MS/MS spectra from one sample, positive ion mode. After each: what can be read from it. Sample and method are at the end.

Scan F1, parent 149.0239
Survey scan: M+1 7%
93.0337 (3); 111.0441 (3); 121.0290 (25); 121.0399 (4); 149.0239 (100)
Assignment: Ion formula C8H5O3+; adduct and structure open. Possibly formed in the source. Retention 668 s. Energy setting: 30.
Peak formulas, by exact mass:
- 93.0337 C6H5O+ (loss of C2O2)
- 121.0290 C7H5O2+ (loss of CO)
- 149.0239 precursor

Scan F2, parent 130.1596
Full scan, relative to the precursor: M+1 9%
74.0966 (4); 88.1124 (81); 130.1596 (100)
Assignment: Ion formula C8H20N+; adduct and structure open. Class: Organonitrogen compounds. Retention 669 s. Energy setting: 30.
Peak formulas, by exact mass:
- 74.0966 C4H12N+ (loss of C4H8)
- 88.1124 C5H14N+ (loss of C3H6)
- 130.1596 precursor

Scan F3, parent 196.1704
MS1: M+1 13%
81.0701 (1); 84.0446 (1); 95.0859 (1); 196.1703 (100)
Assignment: Ion formula C12H22NO+; adduct and structure open. Retention 670 s. Energy setting: 30.
Peak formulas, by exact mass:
- 81.0701 C6H9+
- 84.0446 C4H6NO+
- 95.0859 C7H11+
- 196.1703 precursor

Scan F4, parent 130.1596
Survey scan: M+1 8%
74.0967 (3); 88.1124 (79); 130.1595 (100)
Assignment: Ion formula C8H20N+; adduct and structure open. Class: Organonitrogen compounds. Retention 671 s. Energy setting: 30.
Peak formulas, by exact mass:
- 74.0967 C4H12N+ (loss of C4H8)
- 88.1124 C5H14N+ (loss of C3H6)
- 130.1595 precursor

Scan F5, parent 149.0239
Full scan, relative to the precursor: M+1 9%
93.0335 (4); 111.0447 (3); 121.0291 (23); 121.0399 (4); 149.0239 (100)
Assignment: Ion formula C8H5O3+; adduct and structure open. Possibly formed in the source. Retention 671 s. Energy setting: 30.
Peak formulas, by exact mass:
- 93.0335 C6H5O+ (loss of C2O2)
- 121.0291 C7H5O2+ (loss of CO)
- 149.0239 precursor

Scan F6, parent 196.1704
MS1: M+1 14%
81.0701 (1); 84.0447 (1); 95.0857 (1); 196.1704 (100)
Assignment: Ion formula C12H22NO+; adduct and structure open. Retention 672 s. Energy setting: 30.
Peak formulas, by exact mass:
- 81.0701 C6H9+
- 84.0447 C4H6NO+
- 95.0857 C7H11+
- 196.1704 precursor

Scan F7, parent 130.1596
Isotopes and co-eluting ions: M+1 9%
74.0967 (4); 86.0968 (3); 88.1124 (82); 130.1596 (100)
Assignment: Ion formula C8H20N+; adduct and structure open. Class: Organonitrogen compounds. Retention 673 s. Energy setting: 30.
Peak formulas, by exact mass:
- 74.0967 C4H12N+ (loss of C4H8)
- 88.1124 C5H14N+ (loss of C3H6)
- 130.1596 precursor

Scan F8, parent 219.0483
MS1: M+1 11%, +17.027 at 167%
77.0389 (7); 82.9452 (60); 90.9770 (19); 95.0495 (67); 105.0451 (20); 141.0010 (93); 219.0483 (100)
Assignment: Best structure, with high confidence: Diphenylsulfone, O=S(=O)(c1ccccc1)c1ccccc1 (C12H10O2S, [M+H]+). Class: Benzene and substituted derivatives. Retention 674 s. Energy setting: 30.
Peak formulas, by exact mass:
- 77.0389 C6H5+ phenyl
- 95.0495 C6H7O+
- 141.0010 C6H5O2S+ from *S(=O)(=O)c1ccccc1
- 219.0483 precursor
Chance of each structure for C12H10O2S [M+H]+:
- Diphenylsulfone, O=S(=O)(c1ccccc1)c1ccccc1: 0.91
- none of these: 0.09

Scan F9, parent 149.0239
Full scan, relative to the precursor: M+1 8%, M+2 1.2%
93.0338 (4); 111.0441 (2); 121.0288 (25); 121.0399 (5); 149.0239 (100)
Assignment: Ion formula C8H5O3+; adduct and structure open. Possibly formed in the source. Retention 674 s. Energy setting: 30.
Peak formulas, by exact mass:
- 93.0338 C6H5O+ (loss of C2O2)
- 121.0288 C7H5O2+ (loss of CO)
- 149.0239 precursor

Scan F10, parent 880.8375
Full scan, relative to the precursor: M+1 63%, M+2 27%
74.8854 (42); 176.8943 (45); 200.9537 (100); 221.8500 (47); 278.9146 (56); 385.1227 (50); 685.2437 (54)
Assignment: Not annotated. Retention 674 s. Energy setting: 30.

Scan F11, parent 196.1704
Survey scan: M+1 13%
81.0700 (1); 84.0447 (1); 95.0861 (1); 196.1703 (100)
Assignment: Ion formula C12H22NO+; adduct and structure open. Retention 674 s. Energy setting: 30.
Peak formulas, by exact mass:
- 81.0700 C6H9+
- 84.0447 C4H6NO+
- 95.0861 C7H11+
- 196.1703 precursor

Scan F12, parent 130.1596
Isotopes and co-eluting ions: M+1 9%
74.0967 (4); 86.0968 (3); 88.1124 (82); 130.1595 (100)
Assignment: Ion formula C8H20N+; adduct and structure open. Class: Organonitrogen compounds. Retention 676 s. Energy setting: 30.
Peak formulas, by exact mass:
- 74.0967 C4H12N+ (loss of C4H8)
- 88.1124 C5H14N+ (loss of C3H6)
- 130.1595 precursor

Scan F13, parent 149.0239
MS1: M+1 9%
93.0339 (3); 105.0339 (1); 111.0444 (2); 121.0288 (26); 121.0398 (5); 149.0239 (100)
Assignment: Ion formula C8H5O3+; adduct and structure open. Possibly formed in the source. Retention 676 s. Energy setting: 30.
Peak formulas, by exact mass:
- 93.0339 C6H5O+ (loss of C2O2)
- 121.0288 C7H5O2+ (loss of CO)
- 149.0239 precursor

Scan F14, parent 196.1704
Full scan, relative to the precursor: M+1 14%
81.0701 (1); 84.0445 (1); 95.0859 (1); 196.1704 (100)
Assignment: Ion formula C12H22NO+; adduct and structure open. Retention 677 s. Energy setting: 30.
Peak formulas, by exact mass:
- 81.0701 C6H9+
- 84.0445 C4H6NO+
- 95.0859 C7H11+
- 196.1704 precursor

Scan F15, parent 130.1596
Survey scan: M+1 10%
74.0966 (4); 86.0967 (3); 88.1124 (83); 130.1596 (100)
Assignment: Ion formula C8H20N+; adduct and structure open. Class: Organonitrogen compounds. Retention 678 s. Energy setting: 30.
Peak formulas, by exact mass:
- 74.0966 C4H12N+ (loss of C4H8)
- 88.1124 C5H14N+ (loss of C3H6)
- 130.1596 precursor

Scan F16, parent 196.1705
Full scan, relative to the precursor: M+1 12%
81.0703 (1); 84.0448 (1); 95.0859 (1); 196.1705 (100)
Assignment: Ion formula C12H22NO+; adduct and structure open. Retention 679 s. Energy setting: 30.
Peak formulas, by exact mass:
- 81.0703 C6H9+
- 84.0448 C4H6NO+
- 95.0859 C7H11+
- 196.1705 precursor

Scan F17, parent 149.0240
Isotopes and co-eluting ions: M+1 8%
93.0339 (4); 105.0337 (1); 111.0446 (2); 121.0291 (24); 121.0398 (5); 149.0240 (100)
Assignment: Ion formula C8H5O3+; adduct and structure open. Possibly formed in the source. Retention 679 s. Energy setting: 30.
Peak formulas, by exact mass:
- 93.0339 C6H5O+ (loss of C2O2)
- 121.0291 C7H5O2+ (loss of CO)
- 149.0240 precursor

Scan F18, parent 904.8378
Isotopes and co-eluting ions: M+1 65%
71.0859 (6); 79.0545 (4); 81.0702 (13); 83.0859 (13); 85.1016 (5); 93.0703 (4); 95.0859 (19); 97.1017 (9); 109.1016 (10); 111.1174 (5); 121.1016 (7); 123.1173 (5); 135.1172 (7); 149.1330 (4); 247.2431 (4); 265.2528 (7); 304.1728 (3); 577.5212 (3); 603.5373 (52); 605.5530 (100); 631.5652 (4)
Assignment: Level 3: TG 54:2 | C57H106O6 | [M+NH4]+. Retention 680 s. Energy setting: 30.
Peak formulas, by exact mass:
- 71.0859 C5H11+
- 81.0702 C6H9+
- 83.0859 C6H11+
- 85.1016 C6H13+
- 95.0859 C7H11+
- 97.1017 C7H13+
- 109.1016 C8H13+
- 111.1174 C8H15+
- 121.1016 C9H13+
- 123.1173 C9H15+
- 135.1172 C10H15+
- 149.1330 C11H17+
- 265.2528 C18H33O+
- 603.5373 C39H71O4+
- 605.5530 C39H73O4+

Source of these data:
Acquired on: Thermo Q Exactive Plus Orbitrap
Run type: pooled QC
Method: CSH, positive mode
Sample: material: Jejunum
Data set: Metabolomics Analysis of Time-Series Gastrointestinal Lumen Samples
